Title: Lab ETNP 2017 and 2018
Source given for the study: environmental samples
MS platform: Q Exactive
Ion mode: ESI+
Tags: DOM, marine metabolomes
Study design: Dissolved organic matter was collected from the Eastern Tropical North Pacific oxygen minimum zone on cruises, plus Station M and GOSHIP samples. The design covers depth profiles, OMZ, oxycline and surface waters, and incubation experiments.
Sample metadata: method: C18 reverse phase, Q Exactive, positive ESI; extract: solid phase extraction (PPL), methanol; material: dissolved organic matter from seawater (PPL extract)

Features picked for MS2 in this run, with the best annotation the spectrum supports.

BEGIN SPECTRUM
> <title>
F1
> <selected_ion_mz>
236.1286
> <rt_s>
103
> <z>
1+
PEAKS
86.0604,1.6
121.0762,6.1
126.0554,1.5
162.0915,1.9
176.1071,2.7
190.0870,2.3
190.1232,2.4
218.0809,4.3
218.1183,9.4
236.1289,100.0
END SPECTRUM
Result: Composition C13H18NO3+; not identified further. (p = 0.99).
Assigned peaks: 236.1289 precursor | 218.1183 C13H16NO2+ (loss of H2O) | 190.1232 C12H16NO+ (loss of CH2O2) | 190.0870 C11H12NO2+ (loss of C2H6O) | 176.1071 C11H14NO+ (loss of C2H4O2) | 162.0915 C10H12NO+ (loss of C3H6O2) | 126.0554 C6H8NO2+ | 86.0604 C4H8NO+

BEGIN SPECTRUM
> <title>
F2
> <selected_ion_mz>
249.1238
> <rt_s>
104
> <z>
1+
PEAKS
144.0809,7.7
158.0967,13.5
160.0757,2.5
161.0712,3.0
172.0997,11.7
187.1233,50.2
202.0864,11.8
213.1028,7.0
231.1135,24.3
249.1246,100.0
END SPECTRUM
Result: Composition C13H17N2O3+; not identified further. (p = 1.00).
Assigned peaks: 249.1246 precursor | 231.1135 C13H15N2O2+ (loss of H2O) | 213.1028 C13H13N2O+ (loss of 2 H2O) | 202.0864 C12H12NO2+ (loss of CH5NO) | 187.1233 C12H15N2+ (loss of CH2O3) | 172.0997 C11H12N2+• | 161.0712 C9H9N2O+ (loss of C4H8O2) | 160.0757 C10H10NO+ (loss of C3H7NO2) | 158.0967 C11H12N+ (loss of C2H5NO3) | 144.0809 C10H10N+

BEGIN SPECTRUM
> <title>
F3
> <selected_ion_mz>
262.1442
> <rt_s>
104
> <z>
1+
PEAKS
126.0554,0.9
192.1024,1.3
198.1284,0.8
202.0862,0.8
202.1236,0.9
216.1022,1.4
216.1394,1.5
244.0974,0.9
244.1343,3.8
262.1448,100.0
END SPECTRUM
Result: Composition C15H20NO3+; not identified further. (p = 0.99).
Possible structures for C15H19NO3 [M+H]+ (probability): O=C1C=C2C(CCN3C(=O)CC4CCCCC243)CO1 (0.29) | CC1=C2CC34OC3(C)CC3NC34C(C)CC2OC1=O (0.17) | O=C1C=C2CCN3C(=O)CC4CCCCC43C2CO1 (0.06) | something else (0.48)
Assigned peaks: 262.1448 precursor | 244.1343 C15H18NO2+ (loss of H2O) | 216.1394 C14H18NO+ (loss of CH2O2) | 216.1022 C13H14NO2+ (loss of C2H6O) | 202.1236 C13H16NO+ (loss of C2H4O2) | 202.0862 C12H12NO2+ (loss of C3H8O) | 198.1284 C14H16N+ (loss of CH2O2 + H2O) | 192.1024 C11H14NO2+ (loss of C4H6O) | 126.0554 C6H8NO2+

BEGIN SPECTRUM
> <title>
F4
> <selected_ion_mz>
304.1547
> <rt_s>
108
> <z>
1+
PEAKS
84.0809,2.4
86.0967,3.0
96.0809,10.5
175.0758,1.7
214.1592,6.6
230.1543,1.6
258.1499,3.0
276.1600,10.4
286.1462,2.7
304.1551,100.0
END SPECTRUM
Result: Composition C17H22NO4+; not identified further. (p = 1.00).
Assigned peaks: 304.1551 precursor | 276.1600 C16H22NO3+ (loss of CO) | 258.1499 C16H20NO2+ (loss of CH2O2) | 230.1543 C15H20NO+ (loss of C2H2O3) | 214.1592 C15H20N+ (loss of C2H2O4) | 175.0758 C11H11O2+ | 96.0809 C6H10N+ | 86.0967 C5H12N+ | 84.0809 C5H10N+

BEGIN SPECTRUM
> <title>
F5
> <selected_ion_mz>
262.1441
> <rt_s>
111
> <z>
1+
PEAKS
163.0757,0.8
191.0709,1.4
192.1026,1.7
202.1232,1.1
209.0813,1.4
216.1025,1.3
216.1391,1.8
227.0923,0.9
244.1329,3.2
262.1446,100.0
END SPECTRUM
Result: Likely formula C15H19NO3 ([M+H]+, ion C15H20NO3+). (p = 0.72).
Possible structures for C15H19NO3 [M+H]+ (probability): CC1=C2CC34OC3(C)CC3NC34C(C)CC2OC1=O (0.31) | O=C1CC2C(=CCN3C(=O)CC4CCCCC423)CO1 (0.20) | O=C1C=C2CCN3C(=O)CC4CCCCC43C2CO1 (0.06) | something else (0.43)
Assigned peaks: 262.1446 precursor | 244.1329 C15H18NO2+ (loss of H2O) | 216.1391 C14H18NO+ (loss of CH2O2) | 216.1025 C13H14NO2+ (loss of C2H6O) | 202.1232 C13H16NO+ (loss of C2H4O2) | 192.1026 C11H14NO2+ (loss of C4H6O) | 191.0709 C11H11O3+ (loss of C4H9N) | 163.0757 C10H11O2+ (loss of C5H9NO)

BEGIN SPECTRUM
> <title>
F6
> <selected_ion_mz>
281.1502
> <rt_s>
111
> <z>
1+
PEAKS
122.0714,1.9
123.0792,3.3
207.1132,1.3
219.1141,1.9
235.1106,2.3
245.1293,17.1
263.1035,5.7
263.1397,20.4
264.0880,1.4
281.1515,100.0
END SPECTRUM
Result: Composition C14H21N2O4+; not identified further. (p = 1.00).
Assigned peaks: 281.1515 precursor | 263.1397 C14H19N2O3+ (loss of H2O) | 245.1293 C14H17N2O2+ (loss of 2 H2O) | 207.1132 C11H15N2O2+ (loss of C3H6O2)

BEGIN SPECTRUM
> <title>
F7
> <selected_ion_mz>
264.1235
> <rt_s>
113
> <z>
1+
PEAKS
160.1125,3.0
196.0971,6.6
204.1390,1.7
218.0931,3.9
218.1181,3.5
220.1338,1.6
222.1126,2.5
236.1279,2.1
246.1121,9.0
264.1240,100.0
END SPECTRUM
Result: Composition C14H18NO4+; not identified further. (p = 0.99).
Assigned peaks: 264.1240 precursor | 246.1121 C14H16NO3+ (loss of H2O) | 236.1279 C13H18NO3+ (loss of CO) | 222.1126 C12H16NO3+ (loss of C2H2O) | 220.1338 C13H18NO2+ (loss of CO2) | 218.1181 C13H16NO2+ (loss of CH2O2) | 218.0931 C13H14O3+• | 196.0971 C10H14NO3+ (loss of C4H4O) | 160.1125 C11H14N+

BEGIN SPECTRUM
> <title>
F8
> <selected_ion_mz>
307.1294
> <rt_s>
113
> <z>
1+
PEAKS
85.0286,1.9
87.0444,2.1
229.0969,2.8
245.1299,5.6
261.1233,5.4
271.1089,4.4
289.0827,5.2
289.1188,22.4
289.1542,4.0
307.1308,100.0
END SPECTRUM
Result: Composition C15H19N2O5+; not identified further. (p = 1.00).
Assigned peaks: 307.1308 precursor | 289.1188 C15H17N2O4+ (loss of H2O) | 271.1089 C15H15N2O3+ (loss of 2 H2O) | 261.1233 C14H17N2O3+ (loss of CH2O2) | 229.0969 C13H13N2O2+ (loss of C2H6O3) | 87.0444 C4H7O2+ | 85.0286 C4H5O2+

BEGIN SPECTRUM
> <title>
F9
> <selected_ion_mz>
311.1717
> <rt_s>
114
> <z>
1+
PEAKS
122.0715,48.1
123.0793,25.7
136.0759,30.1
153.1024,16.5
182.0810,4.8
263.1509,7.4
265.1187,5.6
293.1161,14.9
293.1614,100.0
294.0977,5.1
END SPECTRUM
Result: Not annotated.

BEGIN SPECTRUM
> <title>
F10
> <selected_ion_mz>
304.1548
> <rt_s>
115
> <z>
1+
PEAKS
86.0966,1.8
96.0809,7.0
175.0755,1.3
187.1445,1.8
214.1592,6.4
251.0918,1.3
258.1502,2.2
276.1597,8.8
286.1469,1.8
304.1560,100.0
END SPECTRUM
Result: Composition C17H22NO4+; not identified further. (p = 1.00).
Assigned peaks: 304.1560 precursor | 276.1597 C16H22NO3+ (loss of CO) | 214.1592 C15H20N+ (loss of C2H2O4) | 175.0755 C11H11O2+ | 96.0809 C6H10N+ | 86.0966 C5H12N+

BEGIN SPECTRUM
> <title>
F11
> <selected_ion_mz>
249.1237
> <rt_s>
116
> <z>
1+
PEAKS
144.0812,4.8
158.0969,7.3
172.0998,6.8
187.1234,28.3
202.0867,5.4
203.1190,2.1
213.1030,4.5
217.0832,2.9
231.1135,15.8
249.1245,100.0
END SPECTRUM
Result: Composition C13H17N2O3+; not identified further. (p = 1.00).
Assigned peaks: 249.1245 precursor | 231.1135 C13H15N2O2+ (loss of H2O) | 213.1030 C13H13N2O+ (loss of 2 H2O) | 203.1190 C12H15N2O+ (loss of CH2O2) | 202.0867 C12H12NO2+ (loss of CH5NO) | 187.1234 C12H15N2+ (loss of CH2O3) | 172.0998 C11H12N2+• | 158.0969 C11H12N+ (loss of C2H5NO3) | 144.0812 C10H10N+

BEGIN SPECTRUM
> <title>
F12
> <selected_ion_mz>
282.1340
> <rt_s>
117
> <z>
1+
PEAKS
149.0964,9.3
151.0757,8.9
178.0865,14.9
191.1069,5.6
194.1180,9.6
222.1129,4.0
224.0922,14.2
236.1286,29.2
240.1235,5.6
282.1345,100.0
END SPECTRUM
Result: Likely formula C14H19NO5 ([M+H]+, ion C14H20NO5+). Class: Carboxylic acids and derivatives. (p = 0.96).
Possible structures for C14H19NO5 [M+H]+ (probability): CC(=O)C=CC=C(C)C1CNC(C(=O)O)C1CC(=O)O (in silico) (0.22) | something else (0.78)
Assigned peaks: 282.1345 precursor | 240.1235 C12H18NO4+ (loss of C2H2O) | 236.1286 C13H18NO3+ (loss of CH2O2) | 224.0922 C11H14NO4+ (loss of C3H6O) | 222.1129 C12H16NO3+ (loss of C2H4O2) | 194.1180 C11H16NO2+ (loss of C3H4O3) | 191.1069 C12H15O2+ (loss of C2H5NO3) | 178.0865 C10H12NO2+ | 151.0757 C9H11O2+ | 149.0964 C10H13O+

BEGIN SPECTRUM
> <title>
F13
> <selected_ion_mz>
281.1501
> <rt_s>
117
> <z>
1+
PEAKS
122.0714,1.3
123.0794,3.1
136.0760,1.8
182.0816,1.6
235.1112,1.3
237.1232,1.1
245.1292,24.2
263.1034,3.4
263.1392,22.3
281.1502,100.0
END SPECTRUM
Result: Composition C14H21N2O4+; not identified further. (p = 0.99).
Possible structures for C14H20N2O4 [M+H]+ (probability): NCCCC(NC(Cc1ccccc1)C(=O)O)C(=O)O (0.16) | 2,5-bis(propylamino)terephthalic acid, CCCNc1cc(C(=O)O)c(NCCC)cc1C(=O)O (0.09) | something else (0.75)
Assigned peaks: 281.1502 precursor | 263.1392 C14H19N2O3+ (loss of H2O) | 245.1292 C14H17N2O2+ (loss of 2 H2O) | 237.1232 C12H17N2O3+ (loss of C2H4O) | 182.0816 C9H12NO3+ (loss of C5H9NO) | 136.0760 C8H10NO+

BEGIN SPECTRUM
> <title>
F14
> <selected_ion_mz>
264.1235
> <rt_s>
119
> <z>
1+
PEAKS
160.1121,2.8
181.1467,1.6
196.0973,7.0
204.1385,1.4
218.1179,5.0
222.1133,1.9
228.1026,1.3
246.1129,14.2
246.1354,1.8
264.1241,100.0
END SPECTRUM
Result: Likely formula C14H17NO4 ([M+H]+, ion C14H18NO4+). (p = 0.70).
Assigned peaks: 264.1241 precursor | 246.1129 C14H16NO3+ (loss of H2O) | 228.1026 C14H14NO2+ (loss of 2 H2O) | 222.1133 C12H16NO3+ (loss of C2H2O) | 218.1179 C13H16NO2+ (loss of CH2O2) | 196.0973 C10H14NO3+ (loss of C4H4O) | 160.1121 C11H14N+

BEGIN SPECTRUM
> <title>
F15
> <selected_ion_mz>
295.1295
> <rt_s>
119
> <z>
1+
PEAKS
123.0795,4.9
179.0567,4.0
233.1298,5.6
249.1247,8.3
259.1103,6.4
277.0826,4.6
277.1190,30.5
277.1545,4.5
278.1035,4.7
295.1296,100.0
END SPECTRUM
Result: Composition C14H19N2O5+; not identified further. (p = 1.00).
Assigned peaks: 295.1296 precursor | 278.1035 C14H16NO5+ (loss of NH3) | 277.1190 C14H17N2O4+ (loss of H2O)

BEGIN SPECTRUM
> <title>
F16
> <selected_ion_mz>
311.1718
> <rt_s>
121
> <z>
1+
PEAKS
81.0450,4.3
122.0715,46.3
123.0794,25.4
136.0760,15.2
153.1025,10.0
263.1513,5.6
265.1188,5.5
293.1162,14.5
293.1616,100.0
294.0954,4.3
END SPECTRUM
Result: Ion C14H23N4O4+; neutral C14H22N4O4, RDBE 6; structure open.
Assigned peaks: 293.1616 C14H21N4O3+ (loss of H2O) | 265.1188 C13H17N2O4+ (loss of CH6N2) | 263.1513 C13H19N4O2+ (loss of CH4O2) | 153.1025 C8H13N2O+ | 136.0760 C8H10NO+ | 123.0794 C6H9N3+• | 122.0715 C6H8N3+ | 81.0450 C4H5N2+

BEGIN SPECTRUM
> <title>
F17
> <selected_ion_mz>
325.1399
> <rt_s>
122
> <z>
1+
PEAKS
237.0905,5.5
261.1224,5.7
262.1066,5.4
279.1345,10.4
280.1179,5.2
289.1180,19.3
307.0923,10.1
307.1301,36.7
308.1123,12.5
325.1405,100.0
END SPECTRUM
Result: Composition C15H21N2O6+; not identified further. (p = 0.99).
Assigned peaks: 325.1405 precursor | 308.1123 C15H18NO6+ (loss of NH3) | 307.1301 C15H19N2O5+ (loss of H2O) | 289.1180 C15H17N2O4+ (loss of 2 H2O) | 280.1179 C14H18NO5+ (loss of CH3NO) | 279.1345 C14H19N2O4+ (loss of CH2O2)

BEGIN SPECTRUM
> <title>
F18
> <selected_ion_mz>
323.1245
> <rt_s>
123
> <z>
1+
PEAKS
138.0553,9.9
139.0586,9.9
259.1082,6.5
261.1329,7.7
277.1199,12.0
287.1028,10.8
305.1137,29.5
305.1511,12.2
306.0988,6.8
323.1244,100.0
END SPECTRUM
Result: Composition C15H19N2O6+; not identified further. (p = 0.99).
Assigned peaks: 323.1244 precursor | 305.1137 C15H17N2O5+ (loss of H2O) | 287.1028 C15H15N2O4+ (loss of 2 H2O) | 259.1082 C14H15N2O3+ (loss of CH2O2 + H2O) | 138.0553 C7H8NO2+

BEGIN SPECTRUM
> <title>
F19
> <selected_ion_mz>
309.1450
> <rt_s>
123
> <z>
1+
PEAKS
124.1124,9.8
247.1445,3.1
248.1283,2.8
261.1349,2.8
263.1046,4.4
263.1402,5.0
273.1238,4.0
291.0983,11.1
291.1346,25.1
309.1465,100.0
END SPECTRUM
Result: Composition C15H21N2O5+; not identified further. (p = 0.99).
Assigned peaks: 309.1465 precursor | 291.1346 C15H19N2O4+ (loss of H2O) | 273.1238 C15H17N2O3+ (loss of 2 H2O) | 263.1402 C14H19N2O3+ (loss of CH2O2) | 248.1283 C14H18NO3+ (loss of CH3NO2) | 247.1445 C14H19N2O2+ (loss of CH2O3) | 124.1124 C8H14N+

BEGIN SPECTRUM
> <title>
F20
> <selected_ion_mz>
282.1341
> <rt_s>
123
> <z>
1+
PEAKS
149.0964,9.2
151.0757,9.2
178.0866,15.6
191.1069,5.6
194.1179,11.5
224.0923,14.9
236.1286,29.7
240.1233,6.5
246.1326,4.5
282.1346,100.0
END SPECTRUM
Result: Likely formula C14H19NO5 ([M+H]+, ion C14H20NO5+). Class: Carboxylic acids and derivatives. (p = 0.96).
Possible structures for C14H19NO5 [M+H]+ (probability): CC(=O)C=CC=C(C)C1CNC(C(=O)O)C1CC(=O)O (in silico) (0.22) | something else (0.78)
Assigned peaks: 282.1346 precursor | 240.1233 C12H18NO4+ (loss of C2H2O) | 236.1286 C13H18NO3+ (loss of CH2O2) | 224.0923 C11H14NO4+ (loss of C3H6O) | 194.1179 C11H16NO2+ (loss of C3H4O3) | 191.1069 C12H15O2+ (loss of C2H5NO3) | 178.0866 C10H12NO2+ | 151.0757 C9H11O2+ | 149.0964 C10H13O+

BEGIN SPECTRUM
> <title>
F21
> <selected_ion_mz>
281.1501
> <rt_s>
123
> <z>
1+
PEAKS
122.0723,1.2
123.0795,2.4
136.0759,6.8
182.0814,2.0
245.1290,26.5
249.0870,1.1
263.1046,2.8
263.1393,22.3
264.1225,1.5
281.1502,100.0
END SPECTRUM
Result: Composition C14H21N2O4+; not identified further. (p = 1.00).
Assigned peaks: 281.1502 precursor | 264.1225 C14H18NO4+ (loss of NH3) | 263.1393 C14H19N2O3+ (loss of H2O) | 245.1290 C14H17N2O2+ (loss of 2 H2O) | 182.0814 C9H12NO3+ (loss of C5H9NO) | 136.0759 C8H10NO+

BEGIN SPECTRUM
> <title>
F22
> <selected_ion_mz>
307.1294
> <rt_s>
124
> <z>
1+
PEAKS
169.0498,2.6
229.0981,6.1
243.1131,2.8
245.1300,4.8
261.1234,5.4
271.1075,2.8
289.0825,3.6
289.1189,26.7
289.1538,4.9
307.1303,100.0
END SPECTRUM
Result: Composition C15H19N2O5+; not identified further. (p = 1.00).
Assigned peaks: 307.1303 precursor | 289.1189 C15H17N2O4+ (loss of H2O) | 271.1075 C15H15N2O3+ (loss of 2 H2O) | 261.1234 C14H17N2O3+ (loss of CH2O2) | 243.1131 C14H15N2O2+ (loss of CH2O2 + H2O) | 229.0981 C13H13N2O2+ (loss of C2H6O3) | 169.0498 C8H9O4+

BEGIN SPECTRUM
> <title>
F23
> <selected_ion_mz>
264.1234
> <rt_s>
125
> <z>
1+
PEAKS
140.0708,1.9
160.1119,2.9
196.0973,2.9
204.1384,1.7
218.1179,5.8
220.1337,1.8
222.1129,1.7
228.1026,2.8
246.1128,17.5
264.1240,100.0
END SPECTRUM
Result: Composition C14H18NO4+; not identified further. (p = 1.00).
Assigned peaks: 264.1240 precursor | 246.1128 C14H16NO3+ (loss of H2O) | 228.1026 C14H14NO2+ (loss of 2 H2O) | 222.1129 C12H16NO3+ (loss of C2H2O) | 220.1337 C13H18NO2+ (loss of CO2) | 218.1179 C13H16NO2+ (loss of CH2O2) | 196.0973 C10H14NO3+ (loss of C4H4O) | 160.1119 C11H14N+ | 140.0708 C7H10NO2+

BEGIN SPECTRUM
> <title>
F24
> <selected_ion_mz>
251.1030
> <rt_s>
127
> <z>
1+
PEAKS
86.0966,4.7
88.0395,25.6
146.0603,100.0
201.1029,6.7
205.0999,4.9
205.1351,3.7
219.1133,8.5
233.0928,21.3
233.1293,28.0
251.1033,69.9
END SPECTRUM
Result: Likely formula C12H14N2O4 ([M+H]+, ion C12H15N2O4+). (p = 0.76).
Possible structures for C12H14N2O4 [M+H]+ (probability): COC(=O)C(N)CC1(O)C(=O)Nc2ccccc21 (in silico) (0.10) | something else (0.90)
Assigned peaks: 251.1033 precursor | 233.0928 C12H13N2O3+ (loss of H2O) | 146.0603 C9H8NO+ | 88.0395 C3H6NO2+

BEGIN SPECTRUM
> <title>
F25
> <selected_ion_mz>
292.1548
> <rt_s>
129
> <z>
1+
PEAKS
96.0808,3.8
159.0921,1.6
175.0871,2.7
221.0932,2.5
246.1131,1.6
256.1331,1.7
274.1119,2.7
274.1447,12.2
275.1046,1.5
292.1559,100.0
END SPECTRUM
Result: Composition C16H22NO4+; not identified further. (p = 0.98).
Assigned peaks: 292.1559 precursor | 274.1447 C16H20NO3+ (loss of H2O) | 256.1331 C16H18NO2+ (loss of 2 H2O) | 246.1131 C14H16NO3+ (loss of C2H6O) | 96.0808 C6H10N+

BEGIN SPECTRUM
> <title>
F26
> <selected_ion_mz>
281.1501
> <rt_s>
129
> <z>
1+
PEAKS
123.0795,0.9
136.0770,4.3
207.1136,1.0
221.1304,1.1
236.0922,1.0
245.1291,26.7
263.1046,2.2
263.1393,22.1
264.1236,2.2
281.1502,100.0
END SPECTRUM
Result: Composition C14H21N2O4+; not identified further. (p = 0.99).
Possible structures for C14H20N2O4 [M+H]+ (probability): NCCCC(NC(Cc1ccccc1)C(=O)O)C(=O)O (0.16) | 2,5-bis(propylamino)terephthalic acid, CCCNc1cc(C(=O)O)c(NCCC)cc1C(=O)O (0.09) | something else (0.75)
Assigned peaks: 281.1502 precursor | 264.1236 C14H18NO4+ (loss of NH3) | 263.1393 C14H19N2O3+ (loss of H2O) | 245.1291 C14H17N2O2+ (loss of 2 H2O)

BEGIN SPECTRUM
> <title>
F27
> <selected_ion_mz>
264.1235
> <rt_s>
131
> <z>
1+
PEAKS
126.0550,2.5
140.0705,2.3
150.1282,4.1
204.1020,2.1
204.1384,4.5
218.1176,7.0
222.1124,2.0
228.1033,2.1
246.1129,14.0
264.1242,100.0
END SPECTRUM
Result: Composition C14H18NO4+; not identified further. (p = 1.00).
Assigned peaks: 264.1242 precursor | 246.1129 C14H16NO3+ (loss of H2O) | 222.1124 C12H16NO3+ (loss of C2H2O) | 218.1176 C13H16NO2+ (loss of CH2O2) | 204.1020 C12H14NO2+ (loss of C2H4O2) | 150.1282 C10H16N+ | 140.0705 C7H10NO2+ | 126.0550 C6H8NO2+

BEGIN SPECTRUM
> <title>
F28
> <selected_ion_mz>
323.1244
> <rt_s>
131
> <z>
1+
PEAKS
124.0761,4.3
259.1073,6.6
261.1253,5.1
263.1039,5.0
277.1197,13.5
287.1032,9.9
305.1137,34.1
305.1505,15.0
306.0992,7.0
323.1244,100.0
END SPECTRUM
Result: Composition C15H19N2O6+; not identified further. (p = 0.99).
Assigned peaks: 323.1244 precursor | 305.1137 C15H17N2O5+ (loss of H2O) | 287.1032 C15H15N2O4+ (loss of 2 H2O) | 263.1039 C13H15N2O4+ (loss of C2H4O2) | 259.1073 C14H15N2O3+ (loss of CH2O2 + H2O) | 124.0761 C7H10NO+

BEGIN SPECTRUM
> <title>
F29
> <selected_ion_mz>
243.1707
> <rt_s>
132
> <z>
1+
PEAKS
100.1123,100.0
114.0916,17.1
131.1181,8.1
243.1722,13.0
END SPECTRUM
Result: Likely formula C12H22N2O3 ([M+H]+, ion C12H23N2O3+). (p = 0.97).
Assigned peaks: 243.1722 precursor | 131.1181 C6H15N2O+ | 114.0916 C6H12NO+ | 100.1123 C6H14N+

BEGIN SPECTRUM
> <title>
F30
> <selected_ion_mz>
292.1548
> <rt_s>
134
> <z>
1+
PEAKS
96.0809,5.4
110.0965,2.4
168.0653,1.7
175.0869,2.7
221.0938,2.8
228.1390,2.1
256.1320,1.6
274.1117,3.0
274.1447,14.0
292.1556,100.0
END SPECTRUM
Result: Likely formula C16H21NO4 ([M+H]+, ion C16H22NO4+). (p = 0.74).
Assigned peaks: 292.1556 precursor | 274.1447 C16H20NO3+ (loss of H2O) | 228.1390 C15H18NO+ (loss of CH2O2 + H2O) | 168.0653 C8H10NO3+ | 110.0965 C7H12N+ | 96.0809 C6H10N+

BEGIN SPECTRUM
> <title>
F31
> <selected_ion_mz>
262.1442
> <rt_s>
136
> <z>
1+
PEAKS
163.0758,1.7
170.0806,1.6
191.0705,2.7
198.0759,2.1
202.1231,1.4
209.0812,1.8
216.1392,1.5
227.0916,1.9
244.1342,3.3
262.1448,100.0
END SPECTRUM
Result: Composition C15H20NO3+; not identified further. (p = 0.97).
Assigned peaks: 262.1448 precursor | 244.1342 C15H18NO2+ (loss of H2O) | 216.1392 C14H18NO+ (loss of CH2O2) | 202.1231 C13H16NO+ (loss of C2H4O2) | 191.0705 C11H11O3+ (loss of C4H9N) | 170.0806 C8H12NO3+ (loss of C7H8) | 163.0758 C10H11O2+ (loss of C5H9NO)

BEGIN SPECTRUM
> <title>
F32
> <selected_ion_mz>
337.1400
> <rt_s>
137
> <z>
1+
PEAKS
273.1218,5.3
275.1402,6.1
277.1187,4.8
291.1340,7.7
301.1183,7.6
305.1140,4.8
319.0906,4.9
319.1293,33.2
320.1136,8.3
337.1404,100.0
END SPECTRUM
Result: Likely formula C16H20N2O6 ([M+H]+, ion C16H21N2O6+). (p = 0.75).
Assigned peaks: 337.1404 precursor | 320.1136 C16H18NO6+ (loss of NH3) | 319.1293 C16H19N2O5+ (loss of H2O) | 305.1140 C15H17N2O5+ (loss of CH4O) | 301.1183 C16H17N2O4+ (loss of 2 H2O) | 291.1340 C15H19N2O4+ (loss of CH2O2) | 277.1187 C14H17N2O4+ (loss of C2H4O2) | 275.1402 C15H19N2O3+ (loss of CH2O3) | 273.1218 C12H19NO6+•

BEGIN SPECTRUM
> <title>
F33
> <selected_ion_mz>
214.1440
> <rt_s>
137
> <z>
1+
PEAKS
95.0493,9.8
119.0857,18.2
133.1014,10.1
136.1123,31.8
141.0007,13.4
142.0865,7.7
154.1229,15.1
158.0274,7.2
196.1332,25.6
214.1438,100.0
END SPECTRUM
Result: Composition C11H20NO3+; not identified further. (p = 1.00).
Assigned peaks: 214.1438 precursor | 196.1332 C11H18NO2+ (loss of H2O) | 154.1229 C9H16NO+ (loss of C2H4O2) | 142.0865 C7H12NO2+ (loss of C4H8O) | 136.1123 C9H14N+ (loss of C2H6O3) | 133.1014 C10H13+ (loss of CH7NO3) | 119.0857 C9H11+ (loss of C2H9NO3) | 95.0493 C6H7O+

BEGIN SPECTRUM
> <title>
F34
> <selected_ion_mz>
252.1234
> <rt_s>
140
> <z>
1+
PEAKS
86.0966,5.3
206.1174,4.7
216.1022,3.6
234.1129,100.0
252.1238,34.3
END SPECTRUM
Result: Likely formula C13H17NO4 ([M+H]+, ion C13H18NO4+). (p = 0.95).
Assigned peaks: 252.1238 precursor | 234.1129 C13H16NO3+ (loss of H2O) | 206.1174 C12H16NO2+ (loss of CH2O2) | 86.0966 C5H12N+

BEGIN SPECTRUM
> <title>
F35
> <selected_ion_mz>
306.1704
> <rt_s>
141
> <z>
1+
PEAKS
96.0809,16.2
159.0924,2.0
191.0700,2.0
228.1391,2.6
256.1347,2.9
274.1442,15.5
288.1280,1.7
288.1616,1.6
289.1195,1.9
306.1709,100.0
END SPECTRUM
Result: Likely formula C17H23NO4 ([M+H]+, ion C17H24NO4+). (p = 0.78).
Possible structures for C17H23NO4 [M+H]+ (probability): COC1CC=C2CCN3CCCC4(O)COC(=O)C=C4C23C1 (0.19) | something else (0.81)
Assigned peaks: 306.1709 precursor | 274.1442 C16H20NO3+ (loss of CH4O) | 228.1391 C15H18NO+ (loss of C2H6O3) | 191.0700 C11H11O3+ | 96.0809 C6H10N+

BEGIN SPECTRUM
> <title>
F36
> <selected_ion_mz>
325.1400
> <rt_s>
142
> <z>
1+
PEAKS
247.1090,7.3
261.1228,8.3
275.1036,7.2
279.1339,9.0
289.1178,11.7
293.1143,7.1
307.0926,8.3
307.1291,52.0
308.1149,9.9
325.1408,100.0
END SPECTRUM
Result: Likely formula C15H20N2O6 ([M+H]+, ion C15H21N2O6+). (p = 0.75).
Assigned peaks: 325.1408 precursor | 307.1291 C15H19N2O5+ (loss of H2O) | 293.1143 C14H17N2O5+ (loss of CH4O) | 289.1178 C15H17N2O4+ (loss of 2 H2O) | 279.1339 C14H19N2O4+ (loss of CH2O2) | 275.1036 C14H15N2O4+ (loss of CH6O2) | 261.1228 C14H17N2O3+ (loss of CH2O2 + H2O) | 247.1090 C13H15N2O3+ (loss of C2H6O3)

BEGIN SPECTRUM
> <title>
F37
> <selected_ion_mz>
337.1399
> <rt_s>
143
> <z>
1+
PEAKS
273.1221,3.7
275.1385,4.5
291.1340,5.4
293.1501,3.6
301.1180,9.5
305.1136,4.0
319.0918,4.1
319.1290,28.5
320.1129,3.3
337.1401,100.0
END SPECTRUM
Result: Likely formula C16H20N2O6 ([M+H]+, ion C16H21N2O6+). (p = 0.77).
Assigned peaks: 337.1401 precursor | 320.1129 C16H18NO6+ (loss of NH3) | 319.1290 C16H19N2O5+ (loss of H2O) | 305.1136 C15H17N2O5+ (loss of CH4O) | 301.1180 C16H17N2O4+ (loss of 2 H2O) | 293.1501 C15H21N2O4+ (loss of CO2) | 291.1340 C15H19N2O4+ (loss of CH2O2) | 275.1385 C15H19N2O3+ (loss of CH2O3)

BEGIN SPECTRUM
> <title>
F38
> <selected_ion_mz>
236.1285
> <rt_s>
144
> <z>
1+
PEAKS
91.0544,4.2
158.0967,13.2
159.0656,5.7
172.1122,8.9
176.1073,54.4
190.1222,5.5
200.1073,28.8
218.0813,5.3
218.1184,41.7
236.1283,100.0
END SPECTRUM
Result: Likely formula C13H17NO3 ([M+H]+, ion C13H18NO3+). (p = 0.95).
Assigned peaks: 236.1283 precursor | 218.1184 C13H16NO2+ (loss of H2O) | 200.1073 C13H14NO+ (loss of 2 H2O) | 190.1222 C12H16NO+ (loss of CH2O2) | 176.1073 C11H14NO+ (loss of C2H4O2) | 172.1122 C12H14N+ (loss of CH2O2 + H2O) | 158.0967 C11H12N+ (loss of C2H6O3) | 91.0544 C7H7+
